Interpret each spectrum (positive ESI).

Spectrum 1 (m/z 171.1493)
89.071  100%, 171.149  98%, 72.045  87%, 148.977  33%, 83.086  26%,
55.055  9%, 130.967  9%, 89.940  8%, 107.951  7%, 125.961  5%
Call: Ion C9H19N2O+, likely [M+H]+ of C9H18N2O; structure open. Confidence 0.98. Eluted at 2.5 min.
Assigned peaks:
- m/z 55.055 C4H7+
- m/z 72.045 C3H6NO+ (C6H13N lost)
- m/z 83.086 C6H11+ (C3H8N2O lost)
- m/z 89.071 C3H9N2O+ (C6H10 lost)
- m/z 171.149 C9H19N2O+ (precursor)
Ranked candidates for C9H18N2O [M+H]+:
- 0.36 3-Cyclohexyl-1,1-dimethylurea, CN(C)C(=O)NC1CCCCC1
- 0.64 something else

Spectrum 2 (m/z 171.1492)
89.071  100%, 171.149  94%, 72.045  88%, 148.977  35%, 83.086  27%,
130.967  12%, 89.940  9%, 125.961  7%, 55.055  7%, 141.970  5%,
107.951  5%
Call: Ion C9H19N2O+, likely [M+H]+ of C9H18N2O; structure open. Confidence 0.98. Eluted at 2.6 min.
Assigned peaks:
- m/z 55.055 C4H7+
- m/z 72.045 C3H6NO+ (C6H13N lost)
- m/z 83.086 C6H11+ (C3H8N2O lost)
- m/z 89.071 C3H9N2O+ (C6H10 lost)
- m/z 171.149 C9H19N2O+ (precursor)
Ranked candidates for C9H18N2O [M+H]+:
- 0.36 3-Cyclohexyl-1,1-dimethylurea, CN(C)C(=O)NC1CCCCC1
- 0.64 something else

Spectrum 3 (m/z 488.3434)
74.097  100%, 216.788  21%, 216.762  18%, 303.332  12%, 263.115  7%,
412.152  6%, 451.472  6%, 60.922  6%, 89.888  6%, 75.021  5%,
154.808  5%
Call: No annotation. Eluted at 3.1 min.

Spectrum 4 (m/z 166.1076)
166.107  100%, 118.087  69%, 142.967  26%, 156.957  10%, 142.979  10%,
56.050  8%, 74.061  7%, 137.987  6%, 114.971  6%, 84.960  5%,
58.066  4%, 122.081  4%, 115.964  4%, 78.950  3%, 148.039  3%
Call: The ion is C6H16NO4+. Confidence 1.00. Eluted at 4.8 min.
Assigned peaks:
- m/z 56.050 C3H6N+
- m/z 58.066 C3H8N+
- m/z 74.061 C3H8NO+ (C3H8O3 lost)
- m/z 118.087 C5H12NO2+ (CH4O2 lost)
- m/z 122.081 C4H12NO3+ (C2H4O lost)
- m/z 166.107 C6H16NO4+ (precursor)
Ranked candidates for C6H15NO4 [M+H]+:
- 0.45 2-hydroxy-N,N-bis(2-hydroxyethyl)ethanamine oxide, [O-][N+](CCO)(CCO)CCO
- 0.55 something else

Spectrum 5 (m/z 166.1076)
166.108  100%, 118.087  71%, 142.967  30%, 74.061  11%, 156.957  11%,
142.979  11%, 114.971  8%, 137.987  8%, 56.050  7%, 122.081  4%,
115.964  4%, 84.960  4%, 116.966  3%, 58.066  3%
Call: The ion is C6H16NO4+. Confidence 1.00. Eluted at 4.9 min.
Assigned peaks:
- m/z 56.050 C3H6N+
- m/z 58.066 C3H8N+
- m/z 74.061 C3H8NO+ (C3H8O3 lost)
- m/z 118.087 C5H12NO2+ (CH4O2 lost)
- m/z 122.081 C4H12NO3+ (C2H4O lost)
- m/z 166.108 C6H16NO4+ (precursor)
Ranked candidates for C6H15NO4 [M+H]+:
- 0.45 2-hydroxy-N,N-bis(2-hydroxyethyl)ethanamine oxide, [O-][N+](CCO)(CCO)CCO
- 0.55 something else

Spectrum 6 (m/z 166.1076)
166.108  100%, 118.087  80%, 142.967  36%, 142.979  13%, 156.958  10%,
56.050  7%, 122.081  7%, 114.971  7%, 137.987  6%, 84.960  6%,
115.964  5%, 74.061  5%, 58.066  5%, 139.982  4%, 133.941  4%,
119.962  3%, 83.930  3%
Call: The ion is C6H16NO4+. Confidence 1.00. Eluted at 5.0 min.
Assigned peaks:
- m/z 56.050 C3H6N+
- m/z 58.066 C3H8N+
- m/z 74.061 C3H8NO+ (C3H8O3 lost)
- m/z 118.087 C5H12NO2+ (CH4O2 lost)
- m/z 122.081 C4H12NO3+ (C2H4O lost)
- m/z 166.108 C6H16NO4+ (precursor)
Ranked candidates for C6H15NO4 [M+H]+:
- 0.45 2-hydroxy-N,N-bis(2-hydroxyethyl)ethanamine oxide, [O-][N+](CCO)(CCO)CCO
- 0.55 something else

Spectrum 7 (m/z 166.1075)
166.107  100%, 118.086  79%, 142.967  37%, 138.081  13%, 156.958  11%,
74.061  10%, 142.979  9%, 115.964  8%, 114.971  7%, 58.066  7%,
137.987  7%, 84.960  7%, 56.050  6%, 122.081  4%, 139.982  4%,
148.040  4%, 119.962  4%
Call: The ion is C6H16NO4+. Confidence 1.00. Eluted at 5.2 min.
Assigned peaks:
- m/z 56.050 C3H6N+
- m/z 58.066 C3H8N+
- m/z 74.061 C3H8NO+ (C3H8O3 lost)
- m/z 118.086 C5H12NO2+ (CH4O2 lost)
- m/z 122.081 C4H12NO3+ (C2H4O lost)
- m/z 166.107 C6H16NO4+ (precursor)
Ranked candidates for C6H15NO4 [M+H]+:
- 0.45 2-hydroxy-N,N-bis(2-hydroxyethyl)ethanamine oxide, [O-][N+](CCO)(CCO)CCO
- 0.55 something else

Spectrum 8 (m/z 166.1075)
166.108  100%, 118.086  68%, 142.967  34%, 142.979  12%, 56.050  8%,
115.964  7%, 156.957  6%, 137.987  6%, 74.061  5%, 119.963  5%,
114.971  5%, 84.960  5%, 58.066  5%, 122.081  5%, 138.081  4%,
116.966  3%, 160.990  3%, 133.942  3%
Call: The ion is C6H16NO4+. Confidence 1.00. Eluted at 5.3 min.
Assigned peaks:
- m/z 56.050 C3H6N+
- m/z 58.066 C3H8N+
- m/z 74.061 C3H8NO+ (C3H8O3 lost)
- m/z 118.086 C5H12NO2+ (CH4O2 lost)
- m/z 122.081 C4H12NO3+ (C2H4O lost)
- m/z 166.108 C6H16NO4+ (precursor)
Ranked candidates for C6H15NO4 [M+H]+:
- 0.45 2-hydroxy-N,N-bis(2-hydroxyethyl)ethanamine oxide, [O-][N+](CCO)(CCO)CCO
- 0.55 something else

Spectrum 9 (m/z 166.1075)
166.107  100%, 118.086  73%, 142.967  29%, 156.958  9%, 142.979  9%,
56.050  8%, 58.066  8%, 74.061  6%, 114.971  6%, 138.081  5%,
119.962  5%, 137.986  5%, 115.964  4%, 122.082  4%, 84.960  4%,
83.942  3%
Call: The ion is C6H16NO4+. Confidence 1.00. Eluted at 5.4 min.
Assigned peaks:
- m/z 56.050 C3H6N+
- m/z 58.066 C3H8N+
- m/z 74.061 C3H8NO+ (C3H8O3 lost)
- m/z 118.086 C5H12NO2+ (CH4O2 lost)
- m/z 122.082 C4H12NO3+ (C2H4O lost)
- m/z 166.107 C6H16NO4+ (precursor)
Ranked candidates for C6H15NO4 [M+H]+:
- 0.45 2-hydroxy-N,N-bis(2-hydroxyethyl)ethanamine oxide, [O-][N+](CCO)(CCO)CCO
- 0.55 something else

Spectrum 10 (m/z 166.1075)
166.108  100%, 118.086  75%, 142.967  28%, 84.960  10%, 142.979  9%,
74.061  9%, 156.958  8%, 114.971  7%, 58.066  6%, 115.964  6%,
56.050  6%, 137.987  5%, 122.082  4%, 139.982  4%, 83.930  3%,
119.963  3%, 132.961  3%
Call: The ion is C6H16NO4+. Confidence 1.00. Eluted at 5.5 min.
Assigned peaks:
- m/z 56.050 C3H6N+
- m/z 58.066 C3H8N+
- m/z 74.061 C3H8NO+ (C3H8O3 lost)
- m/z 118.086 C5H12NO2+ (CH4O2 lost)
- m/z 122.082 C4H12NO3+ (C2H4O lost)
- m/z 166.108 C6H16NO4+ (precursor)
Ranked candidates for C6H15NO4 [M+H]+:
- 0.45 2-hydroxy-N,N-bis(2-hydroxyethyl)ethanamine oxide, [O-][N+](CCO)(CCO)CCO
- 0.55 something else

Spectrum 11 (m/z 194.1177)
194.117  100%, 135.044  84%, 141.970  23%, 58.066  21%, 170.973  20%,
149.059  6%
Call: Ion C11H16NO2+, likely [M+H]+ of C11H15NO2; structure open. Confidence 0.93. Eluted at 5.5 min.
Assigned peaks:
- m/z 58.066 C3H8N+
- m/z 135.044 C8H7O2+ (C3H9N lost)
- m/z 194.117 C11H16NO2+ (precursor)
Ranked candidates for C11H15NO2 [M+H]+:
- 0.08 1,3-Benzodioxolylbutanamine, CCC(N)Cc1ccc2c(c1)OCO2
- 0.05 CNC(C)Cc1cccc(C(=O)O)c1 (in silico)
- 0.87 something else

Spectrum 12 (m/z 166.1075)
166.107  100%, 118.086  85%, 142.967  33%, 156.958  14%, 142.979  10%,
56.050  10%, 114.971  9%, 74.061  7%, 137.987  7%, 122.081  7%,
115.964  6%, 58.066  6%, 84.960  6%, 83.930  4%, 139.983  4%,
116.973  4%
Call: The ion is C6H16NO4+. Confidence 1.00. Eluted at 5.6 min.
Assigned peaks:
- m/z 56.050 C3H6N+
- m/z 58.066 C3H8N+
- m/z 74.061 C3H8NO+ (C3H8O3 lost)
- m/z 118.086 C5H12NO2+ (CH4O2 lost)
- m/z 122.081 C4H12NO3+ (C2H4O lost)
- m/z 166.107 C6H16NO4+ (precursor)
Ranked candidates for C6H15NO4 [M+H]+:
- 0.45 2-hydroxy-N,N-bis(2-hydroxyethyl)ethanamine oxide, [O-][N+](CCO)(CCO)CCO
- 0.55 something else

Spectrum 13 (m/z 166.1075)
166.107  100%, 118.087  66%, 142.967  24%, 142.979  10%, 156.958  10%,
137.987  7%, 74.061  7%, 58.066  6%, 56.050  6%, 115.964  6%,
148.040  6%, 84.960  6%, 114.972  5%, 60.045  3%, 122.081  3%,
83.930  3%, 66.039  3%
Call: The ion is C6H16NO4+. Confidence 1.00. Eluted at 5.7 min.
Assigned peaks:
- m/z 56.050 C3H6N+
- m/z 58.066 C3H8N+
- m/z 60.045 C2H6NO+
- m/z 74.061 C3H8NO+ (C3H8O3 lost)
- m/z 118.087 C5H12NO2+ (CH4O2 lost)
- m/z 122.081 C4H12NO3+ (C2H4O lost)
- m/z 166.107 C6H16NO4+ (precursor)
Ranked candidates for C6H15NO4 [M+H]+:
- 0.45 2-hydroxy-N,N-bis(2-hydroxyethyl)ethanamine oxide, [O-][N+](CCO)(CCO)CCO
- 0.55 something else

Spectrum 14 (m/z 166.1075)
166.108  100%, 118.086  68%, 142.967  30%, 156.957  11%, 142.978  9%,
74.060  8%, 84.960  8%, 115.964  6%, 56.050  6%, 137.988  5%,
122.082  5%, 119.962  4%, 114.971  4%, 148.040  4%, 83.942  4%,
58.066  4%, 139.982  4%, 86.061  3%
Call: The ion is C6H16NO4+. Confidence 1.00. Eluted at 5.8 min.
Assigned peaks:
- m/z 56.050 C3H6N+
- m/z 58.066 C3H8N+
- m/z 74.060 C3H8NO+ (C3H8O3 lost)
- m/z 86.061 C4H8NO+ (C2H8O3 lost)
- m/z 118.086 C5H12NO2+ (CH4O2 lost)
- m/z 122.082 C4H12NO3+ (C2H4O lost)
- m/z 166.108 C6H16NO4+ (precursor)
Ranked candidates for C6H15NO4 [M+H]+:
- 0.45 2-hydroxy-N,N-bis(2-hydroxyethyl)ethanamine oxide, [O-][N+](CCO)(CCO)CCO
- 0.55 something else

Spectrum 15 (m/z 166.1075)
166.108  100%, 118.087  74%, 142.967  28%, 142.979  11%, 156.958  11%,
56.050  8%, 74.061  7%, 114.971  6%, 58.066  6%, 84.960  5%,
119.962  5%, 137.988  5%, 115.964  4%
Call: The ion is C6H16NO4+. Confidence 1.00. Eluted at 5.9 min.
Assigned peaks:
- m/z 56.050 C3H6N+
- m/z 58.066 C3H8N+
- m/z 74.061 C3H8NO+ (C3H8O3 lost)
- m/z 118.087 C5H12NO2+ (CH4O2 lost)
- m/z 166.108 C6H16NO4+ (precursor)
Ranked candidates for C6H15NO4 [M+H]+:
- 0.45 2-hydroxy-N,N-bis(2-hydroxyethyl)ethanamine oxide, [O-][N+](CCO)(CCO)CCO
- 0.55 something else

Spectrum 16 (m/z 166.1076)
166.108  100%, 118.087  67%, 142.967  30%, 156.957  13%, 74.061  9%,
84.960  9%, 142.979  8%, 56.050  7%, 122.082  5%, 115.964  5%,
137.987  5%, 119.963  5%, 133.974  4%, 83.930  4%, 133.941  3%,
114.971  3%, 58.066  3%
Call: The ion is C6H16NO4+. Confidence 1.00. Eluted at 5.9 min.
Assigned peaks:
- m/z 56.050 C3H6N+
- m/z 58.066 C3H8N+
- m/z 74.061 C3H8NO+ (C3H8O3 lost)
- m/z 118.087 C5H12NO2+ (CH4O2 lost)
- m/z 122.082 C4H12NO3+ (C2H4O lost)
- m/z 166.108 C6H16NO4+ (precursor)
Ranked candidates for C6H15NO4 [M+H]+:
- 0.45 2-hydroxy-N,N-bis(2-hydroxyethyl)ethanamine oxide, [O-][N+](CCO)(CCO)CCO
- 0.55 something else

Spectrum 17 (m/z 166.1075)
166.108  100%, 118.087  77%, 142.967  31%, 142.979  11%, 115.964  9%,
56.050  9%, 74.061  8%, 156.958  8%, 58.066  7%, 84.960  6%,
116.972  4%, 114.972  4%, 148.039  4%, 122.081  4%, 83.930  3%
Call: The ion is C6H16NO4+. Confidence 0.93. Eluted at 6.0 min.
Assigned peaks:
- m/z 56.050 C3H6N+
- m/z 58.066 C3H8N+
- m/z 74.061 C3H8NO+ (C3H8O3 lost)
- m/z 118.087 C5H12NO2+ (CH4O2 lost)
- m/z 122.081 C4H12NO3+ (C2H4O lost)
- m/z 166.108 C6H16NO4+ (precursor)
Ranked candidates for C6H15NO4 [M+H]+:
- 0.48 2-hydroxy-N,N-bis(2-hydroxyethyl)ethanamine oxide, [O-][N+](CCO)(CCO)CCO
- 0.52 something else

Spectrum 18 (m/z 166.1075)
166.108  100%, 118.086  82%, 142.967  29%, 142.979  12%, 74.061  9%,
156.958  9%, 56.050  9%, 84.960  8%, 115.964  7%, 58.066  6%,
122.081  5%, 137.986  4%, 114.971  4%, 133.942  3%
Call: The ion is C6H16NO4+. Confidence 1.00. Eluted at 6.1 min.
Assigned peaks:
- m/z 56.050 C3H6N+
- m/z 58.066 C3H8N+
- m/z 74.061 C3H8NO+ (C3H8O3 lost)
- m/z 118.086 C5H12NO2+ (CH4O2 lost)
- m/z 122.081 C4H12NO3+ (C2H4O lost)
- m/z 166.108 C6H16NO4+ (precursor)
Ranked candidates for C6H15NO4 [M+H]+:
- 0.45 2-hydroxy-N,N-bis(2-hydroxyethyl)ethanamine oxide, [O-][N+](CCO)(CCO)CCO
- 0.55 something else

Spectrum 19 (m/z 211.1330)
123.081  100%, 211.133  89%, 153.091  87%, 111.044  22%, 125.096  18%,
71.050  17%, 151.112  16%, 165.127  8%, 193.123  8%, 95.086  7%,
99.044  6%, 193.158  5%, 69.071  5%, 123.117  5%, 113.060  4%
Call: The ion is C12H19O3+. Confidence 1.00. Eluted at 6.2 min.
Assigned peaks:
- m/z 69.071 C5H9+
- m/z 71.050 C4H7O+
- m/z 95.086 C7H11+
- m/z 99.044 C5H7O2+
- m/z 111.044 C6H7O2+
- m/z 113.060 C6H9O2+ (C6H10O lost)
- m/z 123.081 C8H11O+ (C4H8O2 lost)
- m/z 123.117 C9H15+ (C3H4O3 lost)
- m/z 125.096 C8H13O+ (C4H6O2 lost)
- m/z 151.112 C10H15O+ (C2H4O2 lost)
- m/z 153.091 C9H13O2+ (C3H6O lost)
- m/z 165.127 C11H17O+ (CH2O2 lost)
- m/z 193.123 C12H17O2+ (H2O lost)
- m/z 211.133 C12H19O3+ (precursor)

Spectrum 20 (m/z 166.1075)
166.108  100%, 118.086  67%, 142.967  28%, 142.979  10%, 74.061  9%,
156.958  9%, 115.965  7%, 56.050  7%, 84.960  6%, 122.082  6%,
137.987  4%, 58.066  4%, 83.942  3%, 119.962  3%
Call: The ion is C6H16NO4+. Confidence 1.00. Eluted at 6.2 min.
Assigned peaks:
- m/z 56.050 C3H6N+
- m/z 58.066 C3H8N+
- m/z 74.061 C3H8NO+ (C3H8O3 lost)
- m/z 118.086 C5H12NO2+ (CH4O2 lost)
- m/z 122.082 C4H12NO3+ (C2H4O lost)
- m/z 166.108 C6H16NO4+ (precursor)
Ranked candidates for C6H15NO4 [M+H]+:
- 0.45 2-hydroxy-N,N-bis(2-hydroxyethyl)ethanamine oxide, [O-][N+](CCO)(CCO)CCO
- 0.55 something else

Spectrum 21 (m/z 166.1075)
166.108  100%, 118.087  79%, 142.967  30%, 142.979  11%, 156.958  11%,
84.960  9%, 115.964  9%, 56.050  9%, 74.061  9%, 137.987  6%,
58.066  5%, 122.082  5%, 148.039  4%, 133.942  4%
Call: The ion is C6H16NO4+. Confidence 0.93. Eluted at 6.3 min.
Assigned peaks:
- m/z 56.050 C3H6N+
- m/z 58.066 C3H8N+
- m/z 74.061 C3H8NO+ (C3H8O3 lost)
- m/z 118.087 C5H12NO2+ (CH4O2 lost)
- m/z 122.082 C4H12NO3+ (C2H4O lost)
- m/z 166.108 C6H16NO4+ (precursor)
Ranked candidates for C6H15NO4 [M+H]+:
- 0.48 2-hydroxy-N,N-bis(2-hydroxyethyl)ethanamine oxide, [O-][N+](CCO)(CCO)CCO
- 0.52 something else

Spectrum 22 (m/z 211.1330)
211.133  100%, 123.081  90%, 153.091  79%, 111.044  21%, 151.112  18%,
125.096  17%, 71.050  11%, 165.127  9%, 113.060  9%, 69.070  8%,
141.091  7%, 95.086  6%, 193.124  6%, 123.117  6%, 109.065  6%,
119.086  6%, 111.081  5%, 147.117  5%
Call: The ion is C12H19O3+. Confidence 1.00. Eluted at 6.4 min.
Assigned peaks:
- m/z 69.070 C5H9+
- m/z 71.050 C4H7O+
- m/z 95.086 C7H11+
- m/z 109.065 C7H9O+
- m/z 111.044 C6H7O2+
- m/z 111.081 C7H11O+
- m/z 113.060 C6H9O2+ (C6H10O lost)
- m/z 119.086 C9H11+ (C3H8O3 lost)
- m/z 123.081 C8H11O+ (C4H8O2 lost)
- m/z 123.117 C9H15+ (C3H4O3 lost)
- m/z 125.096 C8H13O+ (C4H6O2 lost)
- m/z 141.091 C8H13O2+ (C4H6O lost)
- m/z 147.117 C11H15+ (CH2O2 + H2O lost)
- m/z 151.112 C10H15O+ (C2H4O2 lost)
- m/z 153.091 C9H13O2+ (C3H6O lost)
- m/z 165.127 C11H17O+ (CH2O2 lost)
- m/z 211.133 C12H19O3+ (precursor)

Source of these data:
MS platform: Q Exactive HF
Run type: blank
Method: LC-MS/MS positive mode, Q Exactive HF
Data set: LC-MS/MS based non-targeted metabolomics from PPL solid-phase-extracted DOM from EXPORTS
Keywords: DOM, LC-MS/MS
MassIVE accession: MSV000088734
